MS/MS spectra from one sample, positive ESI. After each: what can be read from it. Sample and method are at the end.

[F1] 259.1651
{"data": {"114.0913": [16, "C6H12NO+"], "128.0706": [7, "C6H10NO2+"], "214.1439": 4, "224.1281": [4, "C12H18NO3+"], "241.1547": [15, "C12H21N2O3+"], "242.1387": [100, "C12H20NO4+"]}}
-> Ion C12H23N2O4+, likely [M+H]+ of C12H22N2O4; structure open. Observed at 0.4 min.
Possible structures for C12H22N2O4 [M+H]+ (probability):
0.12 NC(=O)CCCCC(=O)NCCCCCC(=O)O (in silico)
0.88 something else

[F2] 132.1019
{"data": {"59.0407": 6, "87.0663": 7, "88.0756": [100, "C4H10NO+"], "100.9604": 7, "114.0914": [15, "C6H12NO+"], "123.8524": 6}}
-> Ion C6H14NO2+, likely [M+H]+ of C6H13NO2; structure open. Observed at 1.5 min.

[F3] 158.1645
{"data": {"72.0807": [14, "C4H10N+"], "87.0916": [24, "C4H11N2+"], "96.9609": 7, "98.0963": [4, "C6H12N+"], "106.9918": 4, "114.0916": 4, "115.1230": [43, "C6H15N2+"], "116.9763": 6, "140.1071": 12, "141.1387": [100, "C8H17N2+"]}}
-> Ion C8H20N3+, likely [M+H]+ of C8H19N3; structure open. Observed at 4.5 min.
Possible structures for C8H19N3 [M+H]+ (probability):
0.09 1,4,7-Triazacycloundecane, C1CCNCCNCCNC1
0.05 N=CCCCNCCCCN (in silico)
0.86 something else

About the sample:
Source given for the study: environmental samples
Acquired on: LTQ Orbitrap Velos Pro
Run details: treatment: DBNPA biocide; time: day 7; microcosm type: abiotic; material: stream water; setting: Laurel stream; health: hydraulic fracturing impacted
Title: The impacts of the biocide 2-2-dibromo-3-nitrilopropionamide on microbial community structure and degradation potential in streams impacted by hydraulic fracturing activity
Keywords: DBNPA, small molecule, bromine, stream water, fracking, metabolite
